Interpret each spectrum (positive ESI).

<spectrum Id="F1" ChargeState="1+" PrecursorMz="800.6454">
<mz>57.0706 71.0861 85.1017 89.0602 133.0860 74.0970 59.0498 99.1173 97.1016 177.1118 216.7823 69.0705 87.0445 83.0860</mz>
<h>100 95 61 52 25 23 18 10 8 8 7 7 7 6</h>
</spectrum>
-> Ion formula C42H90NO12+; adduct and structure open. Estimated probability 0.93. tR 11.5 min.
Fragment ions: 99.1173 = C7H15+; 97.1016 = C7H13+; 87.0445 = C4H7O2+; 85.1017 = C6H13+; 83.0860 = C6H11+; 71.0861 = C5H11+; 69.0705 = C5H9+; 59.0498 = C3H7O+; 57.0706 = C4H9+

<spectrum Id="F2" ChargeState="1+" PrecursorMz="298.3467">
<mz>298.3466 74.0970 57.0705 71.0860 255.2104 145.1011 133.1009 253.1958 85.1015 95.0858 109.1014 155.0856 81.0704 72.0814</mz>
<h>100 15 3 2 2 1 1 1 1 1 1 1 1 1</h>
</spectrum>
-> Ion formula C20H44N+; adduct and structure open. Class: Organonitrogen compounds. Estimated probability 1.00. tR 11.6 min.
Fragment ions: 298.3466 = precursor; 85.1015 = C6H13+; 74.0970 = C4H12N+; 72.0814 = C4H10N+; 71.0860 = C5H11+; 57.0705 = C4H9+

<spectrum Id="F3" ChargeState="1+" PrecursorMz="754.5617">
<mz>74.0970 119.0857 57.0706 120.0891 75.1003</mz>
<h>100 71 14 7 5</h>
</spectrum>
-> Not annotated. tR 11.6 min.

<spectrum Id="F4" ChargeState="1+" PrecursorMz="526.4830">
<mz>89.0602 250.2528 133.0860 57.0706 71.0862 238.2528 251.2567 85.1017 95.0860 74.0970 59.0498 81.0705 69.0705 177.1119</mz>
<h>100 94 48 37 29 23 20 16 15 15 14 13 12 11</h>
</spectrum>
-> Ion formula C32H64NO4+; adduct and structure open. Estimated probability 1.00. tR 11.6 min.
Fragment ions: 250.2528 = C17H32N+; 238.2528 = C16H32N+; 95.0860 = C7H11+; 85.1017 = C6H13+; 81.0705 = C6H9+; 74.0970 = C4H12N+; 71.0862 = C5H11+; 69.0705 = C5H9+; 59.0498 = C3H7O+; 57.0706 = C4H9+

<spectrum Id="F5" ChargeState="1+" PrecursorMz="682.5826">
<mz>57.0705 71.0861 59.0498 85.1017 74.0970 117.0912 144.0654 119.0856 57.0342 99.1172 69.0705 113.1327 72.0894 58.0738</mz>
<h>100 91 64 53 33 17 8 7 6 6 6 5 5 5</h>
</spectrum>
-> Ion formula C37H80NO9+; adduct and structure open. Class: Organooxygen compounds. Estimated probability 0.93. tR 11.6 min.
Fragment ions: 119.0856 = C9H11+; 117.0912 = C6H13O2+; 113.1327 = C8H17+; 99.1172 = C7H15+; 85.1017 = C6H13+; 71.0861 = C5H11+; 69.0705 = C5H9+; 59.0498 = C3H7O+; 57.0705 = C4H9+; 57.0342 = C3H5O+

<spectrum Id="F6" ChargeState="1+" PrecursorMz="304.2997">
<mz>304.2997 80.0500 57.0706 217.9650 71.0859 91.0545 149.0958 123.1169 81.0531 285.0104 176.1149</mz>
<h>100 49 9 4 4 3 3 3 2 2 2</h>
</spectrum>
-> Cetylpyridinium, CCCCCCCCCCCCCCCC[n+]1ccccc1 or a close isomer (C21H38N, [M]+). Class: Pyridines and derivatives. Estimated probability 0.91. tR 11.6 min.
Chance of each structure for C21H38N [M]+: Cetylpyridinium, CCCCCCCCCCCCCCCC[n+]1ccccc1 46%; something else 54%
Fragment ions: 304.2997 = precursor; 91.0545 = C7H7+; 80.0500 = C5H6N+; 71.0859 = C5H11+; 57.0706 = C4H9+

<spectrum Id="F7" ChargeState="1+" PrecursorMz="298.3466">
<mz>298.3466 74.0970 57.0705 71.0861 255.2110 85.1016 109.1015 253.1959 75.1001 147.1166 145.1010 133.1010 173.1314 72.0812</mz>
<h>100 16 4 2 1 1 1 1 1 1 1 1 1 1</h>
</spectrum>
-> Ion formula C20H44N+; adduct and structure open. Class: Organonitrogen compounds. Estimated probability 1.00. tR 11.7 min.
Fragment ions: 298.3466 = precursor; 85.1016 = C6H13+; 74.0970 = C4H12N+; 72.0812 = C4H10N+; 71.0861 = C5H11+; 57.0705 = C4H9+

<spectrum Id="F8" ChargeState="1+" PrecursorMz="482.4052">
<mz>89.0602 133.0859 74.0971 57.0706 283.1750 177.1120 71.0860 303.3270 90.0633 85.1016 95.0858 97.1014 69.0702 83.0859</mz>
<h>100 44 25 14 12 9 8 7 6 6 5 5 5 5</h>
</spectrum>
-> Ion formula C25H56NO7+; adduct and structure open. Class: Organooxygen compounds. Estimated probability 0.95. tR 11.7 min.
Fragment ions: 283.1750 = C12H27O7+; 97.1014 = C7H13+; 95.0858 = C7H11+; 85.1016 = C6H13+; 83.0859 = C6H11+; 71.0860 = C5H11+; 69.0702 = C5H9+; 57.0706 = C4H9+

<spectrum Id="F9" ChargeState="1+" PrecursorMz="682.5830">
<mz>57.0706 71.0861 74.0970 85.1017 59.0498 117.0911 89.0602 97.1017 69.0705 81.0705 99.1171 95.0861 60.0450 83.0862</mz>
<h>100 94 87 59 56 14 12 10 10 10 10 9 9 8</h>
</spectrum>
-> Ion formula C37H80NO9+; adduct and structure open. Class: Organooxygen compounds. Estimated probability 0.93. tR 11.7 min.
Fragment ions: 117.0911 = C6H13O2+; 99.1171 = C7H15+; 97.1017 = C7H13+; 95.0861 = C7H11+; 85.1017 = C6H13+; 83.0862 = C6H11+; 81.0705 = C6H9+; 71.0861 = C5H11+; 69.0705 = C5H9+; 59.0498 = C3H7O+; 57.0706 = C4H9+

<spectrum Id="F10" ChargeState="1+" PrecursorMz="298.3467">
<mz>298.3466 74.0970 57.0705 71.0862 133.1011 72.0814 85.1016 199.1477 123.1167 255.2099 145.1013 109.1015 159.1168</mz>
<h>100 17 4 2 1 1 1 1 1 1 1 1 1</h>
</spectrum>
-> Ion formula C20H44N+; adduct and structure open. Class: Organonitrogen compounds. Estimated probability 1.00. tR 11.8 min.
Fragment ions: 298.3466 = precursor; 85.1016 = C6H13+; 74.0970 = C4H12N+; 72.0814 = C4H10N+; 71.0862 = C5H11+; 57.0705 = C4H9+

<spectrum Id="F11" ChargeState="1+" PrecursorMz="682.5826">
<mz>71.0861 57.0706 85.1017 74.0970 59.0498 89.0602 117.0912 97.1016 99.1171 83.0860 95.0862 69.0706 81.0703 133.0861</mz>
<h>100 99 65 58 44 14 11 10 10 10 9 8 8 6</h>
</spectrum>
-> Ion formula C37H80NO9+; adduct and structure open. Class: Organooxygen compounds. Estimated probability 0.93. tR 11.8 min.
Fragment ions: 117.0912 = C6H13O2+; 99.1171 = C7H15+; 97.1016 = C7H13+; 95.0862 = C7H11+; 85.1017 = C6H13+; 83.0860 = C6H11+; 81.0703 = C6H9+; 71.0861 = C5H11+; 69.0706 = C5H9+; 59.0498 = C3H7O+; 57.0706 = C4H9+

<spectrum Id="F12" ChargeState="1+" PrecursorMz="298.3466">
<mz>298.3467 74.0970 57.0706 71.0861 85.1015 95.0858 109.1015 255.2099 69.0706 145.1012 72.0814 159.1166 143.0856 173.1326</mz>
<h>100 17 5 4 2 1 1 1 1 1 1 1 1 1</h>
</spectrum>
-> Ion formula C20H44N+; adduct and structure open. Class: Organonitrogen compounds. Estimated probability 1.00. tR 11.8 min.
Fragment ions: 298.3467 = precursor; 85.1015 = C6H13+; 74.0970 = C4H12N+; 72.0814 = C4H10N+; 71.0861 = C5H11+; 69.0706 = C5H9+; 57.0706 = C4H9+

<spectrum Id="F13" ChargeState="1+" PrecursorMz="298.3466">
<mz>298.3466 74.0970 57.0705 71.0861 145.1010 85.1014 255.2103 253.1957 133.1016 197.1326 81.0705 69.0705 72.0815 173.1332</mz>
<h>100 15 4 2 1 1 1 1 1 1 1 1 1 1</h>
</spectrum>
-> Ion formula C20H44N+; adduct and structure open. Class: Organonitrogen compounds. Estimated probability 1.00. tR 11.9 min.
Fragment ions: 298.3466 = precursor; 85.1014 = C6H13+; 74.0970 = C4H12N+; 72.0815 = C4H10N+; 71.0861 = C5H11+; 69.0705 = C5H9+; 57.0705 = C4H9+

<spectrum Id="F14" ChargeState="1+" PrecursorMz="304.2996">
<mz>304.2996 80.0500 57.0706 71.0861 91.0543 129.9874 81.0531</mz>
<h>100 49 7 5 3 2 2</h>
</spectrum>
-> Cetylpyridinium, CCCCCCCCCCCCCCCC[n+]1ccccc1 or a close isomer (C21H38N, [M]+). Class: Pyridines and derivatives. Estimated probability 0.91. tR 11.9 min.
Chance of each structure for C21H38N [M]+: Cetylpyridinium, CCCCCCCCCCCCCCCC[n+]1ccccc1 91%; something else 9%
Fragment ions: 304.2996 = precursor; 91.0543 = C7H7+; 80.0500 = C5H6N+; 71.0861 = C5H11+; 57.0706 = C4H9+

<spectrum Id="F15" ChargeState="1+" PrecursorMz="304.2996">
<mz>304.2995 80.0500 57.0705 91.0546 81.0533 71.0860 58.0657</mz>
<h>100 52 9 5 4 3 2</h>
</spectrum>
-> Cetylpyridinium, CCCCCCCCCCCCCCCC[n+]1ccccc1 or a close isomer (C21H38N, [M]+). Class: Pyridines and derivatives. Estimated probability 0.91. tR 12.0 min.
Chance of each structure for C21H38N [M]+: Cetylpyridinium, CCCCCCCCCCCCCCCC[n+]1ccccc1 91%; something else 9%
Fragment ions: 304.2995 = precursor; 91.0546 = C7H7+; 80.0500 = C5H6N+; 71.0860 = C5H11+; 58.0657 = C3H8N+; 57.0705 = C4H9+

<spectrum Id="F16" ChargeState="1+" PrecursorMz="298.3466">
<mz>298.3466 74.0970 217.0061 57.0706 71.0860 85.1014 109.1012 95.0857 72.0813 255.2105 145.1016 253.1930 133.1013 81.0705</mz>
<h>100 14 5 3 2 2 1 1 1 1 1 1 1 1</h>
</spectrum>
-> Ion formula C20H44N+; adduct and structure open. Class: Organonitrogen compounds. Estimated probability 1.00. tR 12.0 min.
Fragment ions: 298.3466 = precursor; 85.1014 = C6H13+; 74.0970 = C4H12N+; 72.0813 = C4H10N+; 71.0860 = C5H11+; 57.0706 = C4H9+

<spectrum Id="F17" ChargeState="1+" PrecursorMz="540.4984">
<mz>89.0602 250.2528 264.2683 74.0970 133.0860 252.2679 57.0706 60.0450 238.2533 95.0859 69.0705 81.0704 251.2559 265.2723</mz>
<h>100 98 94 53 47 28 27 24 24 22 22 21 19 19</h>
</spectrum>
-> Ion formula C33H66NO4+; adduct and structure open. Estimated probability 1.00. tR 12.1 min.
Fragment ions: 264.2683 = C18H34N+; 252.2679 = C17H34N+; 250.2528 = C17H32N+; 238.2533 = C16H32N+; 95.0859 = C7H11+; 81.0704 = C6H9+; 74.0970 = C4H12N+; 69.0705 = C5H9+; 60.0450 = C2H6NO+; 57.0706 = C4H9+

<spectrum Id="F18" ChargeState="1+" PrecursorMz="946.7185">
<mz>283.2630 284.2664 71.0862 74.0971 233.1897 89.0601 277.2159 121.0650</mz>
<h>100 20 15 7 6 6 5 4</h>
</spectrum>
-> C52H100NO13+; most likely C52H96O13 as [M+NH4]+. No structure assigned. Class: Benzene and substituted derivatives. Estimated probability 0.90. tR 12.1 min.
Chance of each structure for C52H96O13 [M+NH4]+: CCCCCCCCCCCCCCCC(=O)OCCOCCOCCOCCOCCOCCOCCOCCOCCOCCOCCOc1ccc(CCCCCCCC)cc1 47%; something else 53%
Fragment ions: 283.2630 = C18H35O2+; 277.2159 = C18H29O2+; 233.1897 = C16H25O+; 121.0650 = C8H9O+; 71.0862 = C5H11+

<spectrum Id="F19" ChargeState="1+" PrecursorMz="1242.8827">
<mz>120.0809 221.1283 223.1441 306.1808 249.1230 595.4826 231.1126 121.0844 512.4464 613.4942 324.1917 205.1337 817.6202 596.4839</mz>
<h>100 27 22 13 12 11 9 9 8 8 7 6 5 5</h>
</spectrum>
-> No confident match or formula. tR 12.1 min.

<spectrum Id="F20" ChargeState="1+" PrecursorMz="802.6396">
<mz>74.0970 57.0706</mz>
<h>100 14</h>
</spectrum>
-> Unknown. tR 12.2 min.

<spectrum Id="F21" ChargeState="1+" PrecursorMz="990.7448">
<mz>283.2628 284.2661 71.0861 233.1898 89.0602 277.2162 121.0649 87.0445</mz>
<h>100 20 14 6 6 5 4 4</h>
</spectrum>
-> Unassigned. tR 12.2 min.

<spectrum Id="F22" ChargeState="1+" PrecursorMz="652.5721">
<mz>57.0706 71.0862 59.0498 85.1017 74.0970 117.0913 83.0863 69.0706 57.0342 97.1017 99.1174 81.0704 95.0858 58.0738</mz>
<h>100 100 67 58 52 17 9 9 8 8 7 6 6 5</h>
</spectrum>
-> Ion formula C36H78NO8+; adduct and structure open. Class: Organooxygen compounds. Estimated probability 0.95. tR 12.2 min.
Fragment ions: 117.0913 = C6H13O2+; 99.1174 = C7H15+; 97.1017 = C7H13+; 95.0858 = C7H11+; 85.1017 = C6H13+; 83.0863 = C6H11+; 81.0704 = C6H9+; 71.0862 = C5H11+; 69.0706 = C5H9+; 59.0498 = C3H7O+; 57.0706 = C4H9+; 57.0342 = C3H5O+

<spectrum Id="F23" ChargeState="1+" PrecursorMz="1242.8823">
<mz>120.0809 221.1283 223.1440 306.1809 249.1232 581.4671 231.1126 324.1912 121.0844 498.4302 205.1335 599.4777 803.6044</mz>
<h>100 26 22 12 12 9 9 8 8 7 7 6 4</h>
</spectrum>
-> No confident match or formula. tR 12.2 min.

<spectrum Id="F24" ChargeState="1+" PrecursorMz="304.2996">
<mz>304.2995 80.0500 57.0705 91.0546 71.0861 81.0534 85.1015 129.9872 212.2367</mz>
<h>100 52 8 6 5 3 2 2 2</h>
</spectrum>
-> Cetylpyridinium, CCCCCCCCCCCCCCCC[n+]1ccccc1 or a close isomer (C21H38N, [M]+). Class: Pyridines and derivatives. Estimated probability 0.92. tR 12.2 min.
Chance of each structure for C21H38N [M]+: Cetylpyridinium, CCCCCCCCCCCCCCCC[n+]1ccccc1 92%; something else 8%
Fragment ions: 304.2995 = precursor; 212.2367 = C14H30N+; 91.0546 = C7H7+; 85.1015 = C6H13+; 80.0500 = C5H6N+; 71.0861 = C5H11+; 57.0705 = C4H9+

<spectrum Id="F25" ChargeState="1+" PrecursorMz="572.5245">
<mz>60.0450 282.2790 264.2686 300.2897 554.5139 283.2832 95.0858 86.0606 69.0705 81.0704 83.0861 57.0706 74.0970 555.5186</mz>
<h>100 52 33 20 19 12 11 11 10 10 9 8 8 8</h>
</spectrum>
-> C34H70NO5+; most likely C34H69NO5 as [M+H]+. No structure assigned. Class: Sphingolipids. Estimated probability 0.97. tR 12.3 min.
Fragment ions: 554.5139 = C34H68NO4+; 300.2897 = C18H38NO2+; 282.2790 = C18H36NO+; 264.2686 = C18H34N+; 95.0858 = C7H11+; 86.0606 = C4H8NO+; 83.0861 = C6H11+; 81.0704 = C6H9+; 74.0970 = C4H12N+; 69.0705 = C5H9+; 60.0450 = C2H6NO+; 57.0706 = C4H9+

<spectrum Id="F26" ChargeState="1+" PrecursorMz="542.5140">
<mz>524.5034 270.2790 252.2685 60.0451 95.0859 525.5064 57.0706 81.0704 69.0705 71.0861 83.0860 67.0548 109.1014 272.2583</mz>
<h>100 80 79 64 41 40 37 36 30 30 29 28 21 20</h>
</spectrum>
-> C33H68NO4+; most likely C33H67NO4 as [M+H]+. No structure assigned. Class: Sphingolipids. Estimated probability 0.97. tR 12.3 min.
Fragment ions: 524.5034 = C33H66NO3+; 272.2583 = C16H34NO2+; 270.2790 = C17H36NO+; 252.2685 = C17H34N+; 109.1014 = C8H13+; 95.0859 = C7H11+; 83.0860 = C6H11+; 81.0704 = C6H9+; 71.0861 = C5H11+; 69.0705 = C5H9+; 67.0548 = C5H7+; 60.0451 = C2H6NO+; 57.0706 = C4H9+

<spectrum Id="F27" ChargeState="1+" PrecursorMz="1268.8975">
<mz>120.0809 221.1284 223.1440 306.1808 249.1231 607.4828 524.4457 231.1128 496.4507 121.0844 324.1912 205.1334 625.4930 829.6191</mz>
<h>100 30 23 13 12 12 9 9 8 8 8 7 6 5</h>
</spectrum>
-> No annotation. tR 12.4 min.

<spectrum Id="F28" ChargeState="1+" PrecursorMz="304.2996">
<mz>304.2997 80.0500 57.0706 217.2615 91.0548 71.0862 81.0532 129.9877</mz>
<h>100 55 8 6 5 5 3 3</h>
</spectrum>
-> Cetylpyridinium, CCCCCCCCCCCCCCCC[n+]1ccccc1 or a close isomer (C21H38N, [M]+). Class: Pyridines and derivatives. Estimated probability 0.91. tR 12.4 min.
Chance of each structure for C21H38N [M]+: Cetylpyridinium, CCCCCCCCCCCCCCCC[n+]1ccccc1 91%; something else 9%
Fragment ions: 304.2997 = precursor; 91.0548 = C7H7+; 80.0500 = C5H6N+; 71.0862 = C5H11+; 57.0706 = C4H9+

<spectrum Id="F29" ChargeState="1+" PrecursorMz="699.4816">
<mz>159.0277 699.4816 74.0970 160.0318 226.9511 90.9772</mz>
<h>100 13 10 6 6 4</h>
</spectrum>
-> No annotation. tR 12.4 min.

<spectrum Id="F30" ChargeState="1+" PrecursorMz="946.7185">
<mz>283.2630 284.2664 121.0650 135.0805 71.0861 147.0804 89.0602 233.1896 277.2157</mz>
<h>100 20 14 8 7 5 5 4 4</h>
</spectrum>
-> C52H100NO13+; most likely C52H96O13 as [M+NH4]+. No structure assigned. Class: Benzene and substituted derivatives. Estimated probability 0.90. tR 12.4 min.
Chance of each structure for C52H96O13 [M+NH4]+: CCCCCCCCCCCCCCCC(=O)OCCOCCOCCOCCOCCOCCOCCOCCOCCOCCOCCOc1ccc(CCCCCCCC)cc1 47%; something else 53%
Fragment ions: 283.2630 = C18H35O2+; 277.2157 = C18H29O2+; 233.1896 = C16H25O+; 147.0804 = C10H11O+; 135.0805 = C9H11O+; 121.0650 = C8H9O+; 71.0861 = C5H11+

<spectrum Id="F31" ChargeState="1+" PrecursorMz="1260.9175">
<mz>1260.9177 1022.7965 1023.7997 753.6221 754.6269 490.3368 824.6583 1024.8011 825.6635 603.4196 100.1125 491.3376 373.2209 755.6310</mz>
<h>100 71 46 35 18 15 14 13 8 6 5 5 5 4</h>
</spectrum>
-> Unassigned. tR 12.4 min.

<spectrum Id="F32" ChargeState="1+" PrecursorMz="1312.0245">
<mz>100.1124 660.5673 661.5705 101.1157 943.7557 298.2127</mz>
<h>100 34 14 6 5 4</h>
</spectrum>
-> No annotation. tR 12.4 min.

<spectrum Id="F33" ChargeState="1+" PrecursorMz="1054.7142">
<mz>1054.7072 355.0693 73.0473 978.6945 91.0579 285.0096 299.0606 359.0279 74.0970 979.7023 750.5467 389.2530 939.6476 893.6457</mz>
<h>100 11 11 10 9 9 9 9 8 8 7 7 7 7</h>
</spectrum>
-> Unassigned. tR 12.4 min.

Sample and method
Source given for the study: environmental samples
Acquired on: Q Exactive HF
Study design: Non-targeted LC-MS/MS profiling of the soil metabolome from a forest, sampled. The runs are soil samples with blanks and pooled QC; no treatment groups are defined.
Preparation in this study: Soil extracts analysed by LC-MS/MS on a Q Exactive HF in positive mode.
Sample: setting: forest; method: positive mode LC-MS/MS, Q Exactive HF; material: forest soil
Title: Tuebingen Forest Soil Meta-Metabolome
Tags: Soil, Meta-Metabolome
MassIVE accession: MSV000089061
